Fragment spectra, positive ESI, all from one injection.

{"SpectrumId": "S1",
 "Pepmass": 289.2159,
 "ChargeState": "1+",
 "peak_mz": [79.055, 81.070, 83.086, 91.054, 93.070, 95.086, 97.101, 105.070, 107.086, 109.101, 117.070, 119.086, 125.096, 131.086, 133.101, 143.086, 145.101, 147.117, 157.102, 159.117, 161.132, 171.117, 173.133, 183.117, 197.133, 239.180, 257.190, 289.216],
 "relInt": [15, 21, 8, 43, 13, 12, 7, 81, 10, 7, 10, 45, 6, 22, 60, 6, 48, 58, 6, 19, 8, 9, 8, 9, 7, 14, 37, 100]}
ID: Ion formula C19H29O2+; adduct and structure open. It comes off at 12.1 min.
Peak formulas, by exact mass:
289.216 = C19H29O2+ precursor
257.190 = C18H25O+ (CH4O lost)
239.180 = C18H23+ (CH6O2 lost)
173.133 = C13H17+
171.117 = C13H15+
161.132 = C12H17+
159.117 = C12H15+
157.102 = C12H13+
147.117 = C11H15+
145.101 = C11H13+
143.086 = C11H11+
133.101 = C10H13+
131.086 = C10H11+
125.096 = C8H13O+
119.086 = C9H11+
117.070 = C9H9+
109.101 = C8H13+
107.086 = C8H11+
105.070 = C8H9+
97.101 = C7H13+
95.086 = C7H11+
93.070 = C7H9+
91.054 = C7H7+
83.086 = C6H11+
81.070 = C6H9+
79.055 = C6H7+

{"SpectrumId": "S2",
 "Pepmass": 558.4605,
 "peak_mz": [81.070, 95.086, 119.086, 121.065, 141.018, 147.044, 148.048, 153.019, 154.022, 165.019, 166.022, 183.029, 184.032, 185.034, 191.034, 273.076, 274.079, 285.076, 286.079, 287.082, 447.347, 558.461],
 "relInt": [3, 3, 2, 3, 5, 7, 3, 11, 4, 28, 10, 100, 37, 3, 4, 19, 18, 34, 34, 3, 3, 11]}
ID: Unknown. It comes off at 12.3 min.

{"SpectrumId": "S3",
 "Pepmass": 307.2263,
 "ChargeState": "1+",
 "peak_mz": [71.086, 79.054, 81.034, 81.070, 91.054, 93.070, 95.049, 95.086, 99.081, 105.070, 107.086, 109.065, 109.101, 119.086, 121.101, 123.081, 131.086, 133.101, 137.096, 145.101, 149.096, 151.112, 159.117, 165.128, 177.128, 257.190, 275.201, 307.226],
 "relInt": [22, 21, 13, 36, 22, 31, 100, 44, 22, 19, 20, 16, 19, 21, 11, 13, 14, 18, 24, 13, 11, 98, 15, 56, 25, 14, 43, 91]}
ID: Ion formula C19H31O3+; adduct and structure open. It comes off at 12.0 min.
Peak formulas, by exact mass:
307.226 = C19H31O3+ precursor
275.201 = C18H27O2+ (CH4O lost)
257.190 = C18H25O+ (CH6O2 lost)
177.128 = C12H17O+
165.128 = C11H17O+
159.117 = C12H15+
151.112 = C10H15O+
149.096 = C10H13O+
145.101 = C11H13+
137.096 = C9H13O+
133.101 = C10H13+
131.086 = C10H11+
123.081 = C8H11O+
121.101 = C9H13+
119.086 = C9H11+
109.101 = C8H13+
109.065 = C7H9O+
107.086 = C8H11+
105.070 = C8H9+
99.081 = C6H11O+
95.086 = C7H11+
95.049 = C6H7O+
93.070 = C7H9+
91.054 = C7H7+
81.070 = C6H9+
81.034 = C5H5O+
79.054 = C6H7+
71.086 = C5H11+
Ranked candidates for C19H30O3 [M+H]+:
methyl 9-(5-pentylfuran-2-yl)non-8-enoate, CCCCCc1ccc(C=CCCCCCCC(=O)OC)o1 8%
CCC=CCC1C(=O)C=CC1CCCCCCCC(=O)OC 4%
not listed 88%

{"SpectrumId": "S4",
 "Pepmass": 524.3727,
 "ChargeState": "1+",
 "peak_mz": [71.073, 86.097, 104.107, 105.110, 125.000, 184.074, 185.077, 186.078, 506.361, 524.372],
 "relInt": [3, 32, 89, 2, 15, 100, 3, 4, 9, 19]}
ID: Lipid: LPC 18:0 (C26H54NO7P, [M+H]+). It comes off at 12.1 min.
Peak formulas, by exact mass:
524.372 = C26H55NO7P+ precursor
506.361 = C26H53NO6P+ (H2O lost)
184.074 = C5H15NO4P+
125.000 = C2H6O4P+
104.107 = C5H14NO+
86.097 = C5H12N+

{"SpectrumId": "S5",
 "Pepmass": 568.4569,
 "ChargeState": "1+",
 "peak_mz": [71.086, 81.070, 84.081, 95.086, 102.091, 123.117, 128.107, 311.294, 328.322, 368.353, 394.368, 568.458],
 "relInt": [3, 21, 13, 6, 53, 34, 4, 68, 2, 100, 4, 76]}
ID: Ion C33H62NO6+, likely [M+H]+ of C33H61NO6; structure open. Likely class: Fatty Acyls. It comes off at 12.0 min.
Peak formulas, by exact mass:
568.458 = C33H62NO6+ precursor
368.353 = C23H46NO2+
311.294 = C20H39O2+
123.117 = C9H15+
102.091 = C5H12NO+
95.086 = C7H11+
84.081 = C5H10N+
81.070 = C6H9+
Ranked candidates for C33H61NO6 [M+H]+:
CCCCCCCCCCCCCCCCCC(=O)OCCN1C(C)(C)CC(OC(=O)CCC(=O)O)CC1(C)C (in silico) 22%
not listed 78%

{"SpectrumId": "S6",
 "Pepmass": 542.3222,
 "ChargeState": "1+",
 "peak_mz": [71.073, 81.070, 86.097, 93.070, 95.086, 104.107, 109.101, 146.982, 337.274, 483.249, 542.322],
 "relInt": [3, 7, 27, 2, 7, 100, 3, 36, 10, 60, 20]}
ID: Ion C26H50NNaO7P+, likely [M+Na]+ of C26H50NO7P; structure open. Likely class: Glycerophospholipids. It comes off at 12.1 min.
Peak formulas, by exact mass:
542.322 = C26H50NNaO7P+ precursor
483.249 = C23H41NaO7P+ (C3H9N lost)
337.274 = C21H37O3+
146.982 = C2H5NaO4P+
104.107 = C5H14NO+
95.086 = C7H11+
86.097 = C5H12N+
81.070 = C6H9+

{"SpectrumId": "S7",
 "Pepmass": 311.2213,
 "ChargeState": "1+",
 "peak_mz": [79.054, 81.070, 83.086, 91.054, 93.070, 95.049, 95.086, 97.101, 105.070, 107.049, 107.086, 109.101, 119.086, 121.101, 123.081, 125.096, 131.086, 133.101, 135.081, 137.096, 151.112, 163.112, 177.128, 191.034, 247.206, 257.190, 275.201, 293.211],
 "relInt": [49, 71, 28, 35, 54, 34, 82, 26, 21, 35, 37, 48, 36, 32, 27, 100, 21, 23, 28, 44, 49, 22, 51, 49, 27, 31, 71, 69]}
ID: Ion formula C18H31O4+; adduct and structure open. It comes off at 12.3 min.
Peak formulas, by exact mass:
293.211 = C18H29O3+ (H2O lost)
275.201 = C18H27O2+ (2 H2O lost)
257.190 = C18H25O+ (3 H2O lost)
247.206 = C17H27O+ (CH2O2 + H2O lost)
177.128 = C12H17O+
163.112 = C11H15O+
151.112 = C10H15O+
137.096 = C9H13O+
135.081 = C9H11O+
133.101 = C10H13+
131.086 = C10H11+
125.096 = C8H13O+
123.081 = C8H11O+
121.101 = C9H13+
119.086 = C9H11+
109.101 = C8H13+
107.086 = C8H11+
107.049 = C7H7O+
105.070 = C8H9+
97.101 = C7H13+
95.086 = C7H11+
95.049 = C6H7O+
93.070 = C7H9+
91.054 = C7H7+
83.086 = C6H11+
81.070 = C6H9+
79.054 = C6H7+

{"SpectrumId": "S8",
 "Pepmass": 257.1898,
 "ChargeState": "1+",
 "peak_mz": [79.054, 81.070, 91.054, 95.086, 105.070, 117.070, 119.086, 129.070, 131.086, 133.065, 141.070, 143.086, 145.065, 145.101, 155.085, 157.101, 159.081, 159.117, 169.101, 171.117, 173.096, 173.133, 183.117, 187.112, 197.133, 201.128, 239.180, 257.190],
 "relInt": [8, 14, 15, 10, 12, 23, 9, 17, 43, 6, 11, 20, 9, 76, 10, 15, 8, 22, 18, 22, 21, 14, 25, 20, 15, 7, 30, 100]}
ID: Ion formula C18H25O+; adduct and structure open. It comes off at 12.1 min.
Peak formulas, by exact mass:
257.190 = C18H25O+ precursor
239.180 = C18H23+ (H2O lost)
201.128 = C14H17O+ (C4H8 lost)
197.133 = C15H17+ (C3H8O lost)
187.112 = C13H15O+ (C5H10 lost)
183.117 = C14H15+ (C4H10O lost)
173.133 = C13H17+ (C5H8O lost)
173.096 = C12H13O+ (C6H12 lost)
171.117 = C13H15+ (C5H10O lost)
169.101 = C13H13+ (C5H12O lost)
159.117 = C12H15+ (C6H10O lost)
159.081 = C11H11O+ (C7H14 lost)
157.101 = C12H13+
155.085 = C12H11+
145.101 = C11H13+
145.065 = C10H9O+
143.086 = C11H11+
141.070 = C11H9+
133.065 = C9H9O+
131.086 = C10H11+
129.070 = C10H9+
119.086 = C9H11+
117.070 = C9H9+
105.070 = C8H9+
95.086 = C7H11+
91.054 = C7H7+
81.070 = C6H9+
79.054 = C6H7+

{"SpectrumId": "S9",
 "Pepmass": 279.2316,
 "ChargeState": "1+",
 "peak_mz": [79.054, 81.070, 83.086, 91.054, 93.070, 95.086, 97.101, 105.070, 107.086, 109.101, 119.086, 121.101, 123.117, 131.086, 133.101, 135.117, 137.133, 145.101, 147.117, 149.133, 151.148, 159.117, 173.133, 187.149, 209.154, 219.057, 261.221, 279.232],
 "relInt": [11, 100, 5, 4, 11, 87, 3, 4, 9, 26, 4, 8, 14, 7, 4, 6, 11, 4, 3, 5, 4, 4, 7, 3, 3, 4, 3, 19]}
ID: [M+H]+ of FA 18:3, C18H30O2; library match, given at the level the spectrum supports. Class: fatty acid. It comes off at 12.3 min.
Peak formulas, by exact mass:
279.232 = C18H31O2+ precursor
261.221 = C18H29O+ (H2O lost)
209.154 = C13H21O2+ (C5H10 lost)
151.148 = C11H19+
149.133 = C11H17+
147.117 = C11H15+
145.101 = C11H13+
137.133 = C10H17+
135.117 = C10H15+
133.101 = C10H13+
131.086 = C10H11+
123.117 = C9H15+
121.101 = C9H13+
119.086 = C9H11+
109.101 = C8H13+
107.086 = C8H11+
105.070 = C8H9+
97.101 = C7H13+
95.086 = C7H11+
93.070 = C7H9+
91.054 = C7H7+
83.086 = C6H11+
81.070 = C6H9+
79.054 = C6H7+

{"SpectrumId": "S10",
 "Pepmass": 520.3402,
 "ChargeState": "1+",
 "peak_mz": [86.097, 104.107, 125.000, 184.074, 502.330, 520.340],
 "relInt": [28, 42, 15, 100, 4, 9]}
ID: Fragments are those of a lysophosphatidylcholine. Mass fits LPC 18:2, C26H50NO7P, as [M+H]+. It comes off at 12.3 min.
Peak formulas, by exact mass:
520.340 = C26H51NO7P+ precursor
502.330 = C26H49NO6P+ (H2O lost)
184.074 = C5H15NO4P+
125.000 = C2H6O4P+
104.107 = C5H14NO+
86.097 = C5H12N+

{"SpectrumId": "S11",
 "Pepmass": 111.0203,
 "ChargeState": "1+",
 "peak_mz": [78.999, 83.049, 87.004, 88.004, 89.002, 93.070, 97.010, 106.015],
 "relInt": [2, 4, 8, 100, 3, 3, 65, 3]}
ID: Not annotated. It comes off at 12.2 min.

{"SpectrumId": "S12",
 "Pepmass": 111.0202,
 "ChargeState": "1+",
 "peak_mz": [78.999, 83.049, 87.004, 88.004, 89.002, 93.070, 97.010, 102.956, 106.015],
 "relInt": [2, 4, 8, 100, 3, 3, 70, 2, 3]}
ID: No confident match or formula. It comes off at 12.1 min.

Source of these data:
Sample origin: Solanum lycopersicum
Instrument: Q Exactive
This injection: material: Core; extract: methanol-water (1:1); method: Scherzo column, positive ESI, Q Exactive
Data set: Tomato Endophyte Positive Mode
